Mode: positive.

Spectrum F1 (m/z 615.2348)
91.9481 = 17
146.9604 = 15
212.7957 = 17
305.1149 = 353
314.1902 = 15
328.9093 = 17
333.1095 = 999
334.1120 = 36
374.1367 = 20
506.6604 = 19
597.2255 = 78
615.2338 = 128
Level 4: C31H35FN2O10 | [M+H]+. Collision energy 27.5.
Peak formulas, by exact mass: 305.1149 C12H18FN2O6+ | 597.2255 C31H34FN2O9+ (H2O lost) | 615.2338 C31H36FN2O10+ precursor

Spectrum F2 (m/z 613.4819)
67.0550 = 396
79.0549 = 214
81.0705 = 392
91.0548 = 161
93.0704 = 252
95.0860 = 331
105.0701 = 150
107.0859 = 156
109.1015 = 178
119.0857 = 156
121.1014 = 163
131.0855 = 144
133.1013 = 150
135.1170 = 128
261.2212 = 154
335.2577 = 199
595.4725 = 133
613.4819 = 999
Ion C39H65O5+, likely [M+H]+ of C39H64O5; structure open. Likely class: Glycerolipids. Estimated probability 0.97. Collision energy 27.5.
Peak formulas, by exact mass: 67.0550 C5H7+ | 79.0549 C6H7+ | 81.0705 C6H9+ | 91.0548 C7H7+ | 93.0704 C7H9+ | 95.0860 C7H11+ | 105.0701 C8H9+ | 107.0859 C8H11+ | 109.1015 C8H13+ | 119.0857 C9H11+ | 121.1014 C9H13+ | 131.0855 C10H11+ | 133.1013 C10H13+ | 135.1170 C10H15+ | 261.2212 C18H29O+ | 335.2577 C21H35O3+ | 595.4725 C39H63O4+ (H2O lost) | 613.4819 C39H65O5+ precursor

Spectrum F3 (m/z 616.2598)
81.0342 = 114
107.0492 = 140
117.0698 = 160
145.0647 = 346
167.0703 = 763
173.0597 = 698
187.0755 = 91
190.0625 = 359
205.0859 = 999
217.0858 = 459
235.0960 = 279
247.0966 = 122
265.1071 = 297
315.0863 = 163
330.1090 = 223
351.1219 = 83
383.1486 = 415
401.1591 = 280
Ion C28H42NO14+, likely [M+NH4]+ of C28H38O14; structure open. Likely class: Lignan glycosides. Estimated probability 0.96. Collision energy 27.5.
Peak formulas, by exact mass: 81.0342 C5H5O+ | 107.0492 C7H7O+ | 117.0698 C9H9+ | 145.0647 C10H9O+ | 167.0703 C9H11O3+ | 173.0597 C11H9O2+ | 187.0755 C12H11O2+ | 190.0625 C11H10O3+• | 205.0859 C12H13O3+ | 217.0858 C13H13O3+ | 235.0960 C13H15O4+ | 247.0966 C14H15O4+ | 265.1071 C14H17O5+ | 315.0863 C17H15O6+

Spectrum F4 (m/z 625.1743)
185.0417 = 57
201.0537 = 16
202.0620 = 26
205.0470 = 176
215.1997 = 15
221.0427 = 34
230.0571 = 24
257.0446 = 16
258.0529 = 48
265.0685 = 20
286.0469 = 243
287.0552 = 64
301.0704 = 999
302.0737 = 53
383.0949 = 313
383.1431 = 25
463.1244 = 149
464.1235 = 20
Composition C28H33O16+; not identified further. Estimated probability 1.00. Collision energy 27.5.
Peak formulas, by exact mass: 286.0469 C15H10O6+• | 287.0552 C15H11O6+ | 301.0704 C16H13O6+ | 463.1244 C22H23O11+ (C6H10O5 lost)

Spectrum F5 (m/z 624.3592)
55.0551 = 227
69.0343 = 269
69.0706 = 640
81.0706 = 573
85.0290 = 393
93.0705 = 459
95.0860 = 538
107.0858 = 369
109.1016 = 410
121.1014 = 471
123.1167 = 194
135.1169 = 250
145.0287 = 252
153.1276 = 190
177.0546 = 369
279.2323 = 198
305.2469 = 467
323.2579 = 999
Ion C29H54NO13+, likely [M+NH4]+ of C29H50O13; structure open. Estimated probability 0.91. Collision energy 27.5.
Peak formulas, by exact mass: 55.0551 C4H7+ | 69.0343 C4H5O+ | 69.0706 C5H9+ | 81.0706 C6H9+ | 85.0290 C4H5O2+ | 93.0705 C7H9+ | 95.0860 C7H11+ | 107.0858 C8H11+ | 109.1016 C8H13+ | 121.1014 C9H13+ | 123.1167 C9H15+ | 135.1169 C10H15+ | 145.0287 C9H5O2+ | 153.1276 C10H17O+ | 177.0546 C10H9O3+ | 279.2323 C18H31O2+ | 305.2469 C20H33O2+ | 323.2579 C20H35O3+

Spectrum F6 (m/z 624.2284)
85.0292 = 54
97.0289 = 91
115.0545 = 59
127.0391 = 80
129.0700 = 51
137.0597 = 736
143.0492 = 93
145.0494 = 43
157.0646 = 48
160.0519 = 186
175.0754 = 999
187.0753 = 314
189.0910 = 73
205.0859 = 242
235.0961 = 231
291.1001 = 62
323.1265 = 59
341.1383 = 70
Ion C29H38NO14+, likely [M+NH4]+ of C29H34O14; structure open. Likely class: Lignan glycosides. Estimated probability 0.96. Collision energy 27.5.
Peak formulas, by exact mass: 85.0292 C4H5O2+ | 97.0289 C5H5O2+ | 115.0545 C9H7+ | 127.0391 C6H7O3+ | 129.0700 C10H9+ | 137.0597 C8H9O2+ | 143.0492 C10H7O+ | 145.0494 C6H9O4+ | 157.0646 C11H9O+ | 160.0519 C10H8O2+• | 175.0754 C11H11O2+ | 187.0753 C12H11O2+ | 189.0910 C12H13O2+ | 205.0859 C12H13O3+ | 235.0961 C13H15O4+ | 341.1383 C20H21O5+
Structure candidates for C29H34O14 [M+NH4]+, most likely first: COc1cc(C2OCC3C(c4ccc(OC5OC(COC(=O)CC(=O)O)C(O)C(O)C5O)c(OC)c4)OCC23)ccc1O (in silico) (0.15) | none of these (0.85)

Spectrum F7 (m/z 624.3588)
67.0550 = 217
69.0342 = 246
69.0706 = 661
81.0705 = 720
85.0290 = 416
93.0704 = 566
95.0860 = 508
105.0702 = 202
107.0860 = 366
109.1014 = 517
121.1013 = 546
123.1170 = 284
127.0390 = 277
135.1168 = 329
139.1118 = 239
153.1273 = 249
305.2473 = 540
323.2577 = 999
Ion C29H54NO13+, likely [M+NH4]+ of C29H50O13; structure open. Estimated probability 0.94. Collision energy 27.5.
Peak formulas, by exact mass: 67.0550 C5H7+ | 69.0342 C4H5O+ | 69.0706 C5H9+ | 81.0705 C6H9+ | 85.0290 C4H5O2+ | 93.0704 C7H9+ | 95.0860 C7H11+ | 105.0702 C8H9+ | 107.0860 C8H11+ | 109.1014 C8H13+ | 121.1013 C9H13+ | 123.1170 C9H15+ | 127.0390 C6H7O3+ | 135.1168 C10H15+ | 139.1118 C9H15O+ | 153.1273 C10H17O+ | 305.2473 C20H33O2+ | 323.2577 C20H35O3+

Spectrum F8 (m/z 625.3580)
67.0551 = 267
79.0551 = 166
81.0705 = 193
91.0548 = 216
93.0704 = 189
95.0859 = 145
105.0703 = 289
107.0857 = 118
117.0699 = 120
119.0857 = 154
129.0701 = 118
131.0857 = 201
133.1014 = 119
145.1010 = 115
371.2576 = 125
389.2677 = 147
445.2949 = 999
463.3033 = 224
Composition C33H53O11+; not identified further. Estimated probability 0.99. Collision energy 27.5.
Peak formulas, by exact mass: 67.0551 C5H7+ | 79.0551 C6H7+ | 81.0705 C6H9+ | 91.0548 C7H7+ | 93.0704 C7H9+ | 95.0859 C7H11+ | 105.0703 C8H9+ | 107.0857 C8H11+ | 117.0699 C9H9+ | 119.0857 C9H11+ | 129.0701 C10H9+ | 131.0857 C10H11+ | 133.1014 C10H13+ | 145.1010 C11H13+ | 371.2576 C24H35O3+ | 445.2949 C27H41O5+ (C6H12O6 lost)

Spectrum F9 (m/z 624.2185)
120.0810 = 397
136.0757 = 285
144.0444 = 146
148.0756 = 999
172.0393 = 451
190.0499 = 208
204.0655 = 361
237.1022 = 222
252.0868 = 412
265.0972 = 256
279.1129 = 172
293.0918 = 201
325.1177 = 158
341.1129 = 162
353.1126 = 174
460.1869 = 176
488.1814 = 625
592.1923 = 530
Ion C31H34N3O11+, likely [M+H]+ of C31H33N3O11; structure open. Estimated probability 0.91. Collision energy 27.5.
Peak formulas, by exact mass: 120.0810 C8H10N+ | 136.0757 C8H10NO+ | 144.0444 C9H6NO+ | 148.0756 C9H10NO+ | 172.0393 C10H6NO2+ | 190.0499 C10H8NO3+ | 204.0655 C11H10NO3+ | 237.1022 C15H13N2O+ | 252.0868 C12H14NO5+ | 265.0972 C16H13N2O2+ | 279.1129 C17H15N2O2+ | 293.0918 C17H13N2O3+ | 325.1177 C18H17N2O4+ | 341.1129 C18H17N2O5+ | 353.1126 C19H17N2O5+ | 460.1869 C26H26N3O5+ (C5H8O6 lost) | 488.1814 C27H26N3O6+ (C4H8O5 lost) | 592.1923 C30H30N3O10+ (CH4O lost)

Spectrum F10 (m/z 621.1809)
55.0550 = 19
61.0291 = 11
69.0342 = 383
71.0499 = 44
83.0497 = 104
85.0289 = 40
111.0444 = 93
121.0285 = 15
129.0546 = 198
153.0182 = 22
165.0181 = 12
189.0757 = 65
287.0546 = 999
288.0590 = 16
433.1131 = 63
Ion C29H33O15+, likely [M+H]+ of C29H32O15; structure open. Likely class: Flavonoids. Estimated probability 1.00. Collision energy 27.5.
Peak formulas, by exact mass: 69.0342 C4H5O+ | 71.0499 C4H7O+ | 83.0497 C5H7O+ | 85.0289 C4H5O2+ | 111.0444 C6H7O2+ | 129.0546 C6H9O3+ | 189.0757 C8H13O5+ | 287.0546 C15H11O6+ | 433.1131 C21H21O10+ (C8H12O5 lost)

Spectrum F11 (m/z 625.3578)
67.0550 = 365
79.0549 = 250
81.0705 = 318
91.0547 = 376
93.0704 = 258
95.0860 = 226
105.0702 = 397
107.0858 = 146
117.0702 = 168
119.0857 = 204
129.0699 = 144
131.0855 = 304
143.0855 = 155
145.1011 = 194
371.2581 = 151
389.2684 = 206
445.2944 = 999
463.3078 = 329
Composition C33H53O11+; not identified further. Estimated probability 0.99. Collision energy 27.5.
Peak formulas, by exact mass: 67.0550 C5H7+ | 79.0549 C6H7+ | 81.0705 C6H9+ | 91.0547 C7H7+ | 93.0704 C7H9+ | 95.0860 C7H11+ | 105.0702 C8H9+ | 107.0858 C8H11+ | 117.0702 C9H9+ | 119.0857 C9H11+ | 129.0699 C10H9+ | 131.0855 C10H11+ | 143.0855 C11H11+ | 145.1011 C11H13+ | 371.2581 C24H35O3+ | 389.2684 C24H37O4+ | 445.2944 C27H41O5+ (C6H12O6 lost)

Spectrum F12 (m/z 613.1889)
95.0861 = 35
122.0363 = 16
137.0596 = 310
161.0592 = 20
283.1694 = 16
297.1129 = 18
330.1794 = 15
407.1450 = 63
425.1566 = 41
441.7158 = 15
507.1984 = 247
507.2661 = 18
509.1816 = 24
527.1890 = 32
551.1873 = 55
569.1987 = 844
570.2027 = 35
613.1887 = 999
Ion C29H34NaO13+, likely [M+Na]+ of C29H34O13; structure open. Estimated probability 0.98. Collision energy 27.5.
Peak formulas, by exact mass: 95.0861 C7H11+ | 137.0596 C8H9O2+ | 425.1566 C22H26NaO7+ (C7H8O6 lost) | 507.1984 C27H32NaO8+ (C2H2O5 lost) | 569.1987 C28H34NaO11+ (CO2 lost) | 613.1887 C29H34NaO13+ precursor

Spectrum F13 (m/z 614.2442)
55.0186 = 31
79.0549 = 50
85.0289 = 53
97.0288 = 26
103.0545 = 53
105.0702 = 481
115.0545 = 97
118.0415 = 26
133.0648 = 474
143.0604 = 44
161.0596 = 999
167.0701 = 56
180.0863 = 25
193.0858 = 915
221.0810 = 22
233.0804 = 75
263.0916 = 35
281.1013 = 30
Ion C28H40NO14+, likely [M+NH4]+ of C28H36O14; structure open. Likely class: Lignan glycosides. Estimated probability 0.96. Collision energy 27.5.
Peak formulas, by exact mass: 79.0549 C6H7+ | 85.0289 C4H5O2+ | 103.0545 C8H7+ | 105.0702 C8H9+ | 115.0545 C9H7+ | 133.0648 C9H9O+ | 161.0596 C10H9O2+ | 167.0701 C9H11O3+ | 193.0858 C11H13O3+ | 233.0804 C13H13O4+
Structure candidates for C28H36O14 [M+NH4]+, most likely first: COc1cc(C2OCC3C(c4cc(OC)c(OC5OC(CO)C(O)C(O)C5O)c(OC)c4)OCC23O)cc(OC)c1O (in silico) (0.09) | COc1cc(C2OCC3(O)C(c4cc(OC)c(OC5OC(CO)C(O)C(O)C5O)c(OC)c4)OCC23)cc(OC)c1O (in silico) (0.07) | none of these (0.84)

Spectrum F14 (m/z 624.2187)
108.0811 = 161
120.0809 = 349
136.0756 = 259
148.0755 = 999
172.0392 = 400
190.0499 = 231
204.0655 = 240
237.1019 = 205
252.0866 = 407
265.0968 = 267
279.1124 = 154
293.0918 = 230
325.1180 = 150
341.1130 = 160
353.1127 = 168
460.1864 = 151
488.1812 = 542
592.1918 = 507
Ion C31H34N3O11+, likely [M+H]+ of C31H33N3O11; structure open. Estimated probability 0.91. Collision energy 27.5.
Peak formulas, by exact mass: 108.0811 C7H10N+ | 120.0809 C8H10N+ | 136.0756 C8H10NO+ | 148.0755 C9H10NO+ | 172.0392 C10H6NO2+ | 190.0499 C10H8NO3+ | 204.0655 C11H10NO3+ | 237.1019 C15H13N2O+ | 252.0866 C12H14NO5+ | 265.0968 C16H13N2O2+ | 279.1124 C17H15N2O2+ | 293.0918 C17H13N2O3+ | 325.1180 C18H17N2O4+ | 341.1130 C18H17N2O5+ | 353.1127 C19H17N2O5+ | 460.1864 C26H26N3O5+ (C5H8O6 lost) | 488.1812 C27H26N3O6+ (C4H8O5 lost) | 592.1918 C30H30N3O10+ (CH4O lost)

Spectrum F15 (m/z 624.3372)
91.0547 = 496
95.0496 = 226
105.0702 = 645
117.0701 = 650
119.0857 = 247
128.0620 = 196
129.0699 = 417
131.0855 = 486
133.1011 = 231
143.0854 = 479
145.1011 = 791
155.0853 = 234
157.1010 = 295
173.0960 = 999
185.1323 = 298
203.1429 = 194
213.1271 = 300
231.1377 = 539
Ion C32H50NO11+, likely [M+NH4]+ of C32H46O11; structure open. Estimated probability 0.95. Collision energy 27.5.
Peak formulas, by exact mass: 91.0547 C7H7+ | 95.0496 C6H7O+ | 105.0702 C8H9+ | 117.0701 C9H9+ | 119.0857 C9H11+ | 128.0620 C10H8+• | 129.0699 C10H9+ | 131.0855 C10H11+ | 133.1011 C10H13+ | 143.0854 C11H11+ | 145.1011 C11H13+ | 155.0853 C12H11+ | 157.1010 C12H13+ | 173.0960 C12H13O+ | 185.1323 C14H17+ | 203.1429 C14H19O+ | 213.1271 C15H17O+ | 231.1377 C15H19O2+

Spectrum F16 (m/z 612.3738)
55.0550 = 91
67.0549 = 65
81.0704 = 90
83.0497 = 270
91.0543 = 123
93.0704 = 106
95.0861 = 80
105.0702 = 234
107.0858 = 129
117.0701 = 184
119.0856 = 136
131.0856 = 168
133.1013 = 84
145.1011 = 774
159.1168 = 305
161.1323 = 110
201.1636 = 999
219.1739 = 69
Best ion formula, uncertain: C32H54NO10+. Estimated probability 0.63. Collision energy 27.5.
Peak formulas, by exact mass: 55.0550 C4H7+ | 67.0549 C5H7+ | 81.0704 C6H9+ | 83.0497 C5H7O+ | 91.0543 C7H7+ | 93.0704 C7H9+ | 95.0861 C7H11+ | 105.0702 C8H9+ | 107.0858 C8H11+ | 117.0701 C9H9+ | 119.0856 C9H11+ | 131.0856 C10H11+ | 133.1013 C10H13+ | 145.1011 C11H13+ | 159.1168 C12H15+ | 161.1323 C12H17+ | 201.1636 C15H21+ | 219.1739 C15H23O+

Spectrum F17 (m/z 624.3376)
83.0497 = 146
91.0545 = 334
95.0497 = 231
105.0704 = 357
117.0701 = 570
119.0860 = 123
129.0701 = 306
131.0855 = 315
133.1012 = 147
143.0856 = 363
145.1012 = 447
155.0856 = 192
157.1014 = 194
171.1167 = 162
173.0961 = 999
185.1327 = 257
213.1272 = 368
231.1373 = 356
Ion C32H50NO11+, likely [M+NH4]+ of C32H46O11; structure open. Estimated probability 0.95. Collision energy 27.5.
Peak formulas, by exact mass: 83.0497 C5H7O+ | 91.0545 C7H7+ | 95.0497 C6H7O+ | 105.0704 C8H9+ | 117.0701 C9H9+ | 119.0860 C9H11+ | 129.0701 C10H9+ | 131.0855 C10H11+ | 133.1012 C10H13+ | 143.0856 C11H11+ | 145.1012 C11H13+ | 155.0856 C12H11+ | 157.1014 C12H13+ | 171.1167 C13H15+ | 173.0961 C12H13O+ | 185.1327 C14H17+ | 213.1272 C15H17O+ | 231.1373 C15H19O2+

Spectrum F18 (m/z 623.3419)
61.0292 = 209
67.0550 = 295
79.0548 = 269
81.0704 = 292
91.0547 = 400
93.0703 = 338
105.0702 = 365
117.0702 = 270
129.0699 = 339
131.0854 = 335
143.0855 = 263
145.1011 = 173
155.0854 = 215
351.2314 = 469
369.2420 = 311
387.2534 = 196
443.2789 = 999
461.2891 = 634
Composition C33H51O11+; not identified further. Estimated probability 0.97. Collision energy 27.5.
Peak formulas, by exact mass: 61.0292 C2H5O2+ | 67.0550 C5H7+ | 79.0548 C6H7+ | 81.0704 C6H9+ | 91.0547 C7H7+ | 93.0703 C7H9+ | 105.0702 C8H9+ | 117.0702 C9H9+ | 129.0699 C10H9+ | 131.0854 C10H11+ | 143.0855 C11H11+ | 145.1011 C11H13+ | 155.0854 C12H11+ | 351.2314 C24H31O2+ | 369.2420 C24H33O3+ | 387.2534 C24H35O4+ | 443.2789 C27H39O5+ (C6H12O6 lost) | 461.2891 C27H41O6+ (C6H10O5 lost)

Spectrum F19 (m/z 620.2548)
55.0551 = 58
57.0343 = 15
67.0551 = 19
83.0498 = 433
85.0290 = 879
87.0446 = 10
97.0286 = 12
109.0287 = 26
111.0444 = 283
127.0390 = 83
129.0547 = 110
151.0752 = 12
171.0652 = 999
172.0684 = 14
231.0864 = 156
Formula only (level 4): C27H38O15, [M+NH4]+. Collision energy 27.5.
Peak formulas, by exact mass: 55.0551 C4H7+ | 83.0498 C5H7O+ | 85.0290 C4H5O2+ | 111.0444 C6H7O2+ | 127.0390 C6H7O3+ | 129.0547 C6H9O3+ | 171.0652 C8H11O4+ | 231.0864 C10H15O6+

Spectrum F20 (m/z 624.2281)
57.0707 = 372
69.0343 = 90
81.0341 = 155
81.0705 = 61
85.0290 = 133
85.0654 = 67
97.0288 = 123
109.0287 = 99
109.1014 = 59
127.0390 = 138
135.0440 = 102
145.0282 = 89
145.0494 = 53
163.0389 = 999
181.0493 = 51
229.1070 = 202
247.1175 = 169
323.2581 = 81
Ion C29H38NO14+, likely [M+NH4]+ of C29H34O14; structure open. Estimated probability 0.93. Collision energy 27.5.
Peak formulas, by exact mass: 57.0707 C4H9+ | 69.0343 C4H5O+ | 81.0341 C5H5O+ | 81.0705 C6H9+ | 85.0290 C4H5O2+ | 85.0654 C5H9O+ | 97.0288 C5H5O2+ | 109.0287 C6H5O2+ | 109.1014 C8H13+ | 127.0390 C6H7O3+ | 135.0440 C8H7O2+ | 145.0282 C9H5O2+ | 145.0494 C6H9O4+ | 163.0389 C9H7O3+ | 181.0493 C9H9O4+ | 229.1070 C11H17O5+ | 247.1175 C11H19O6+
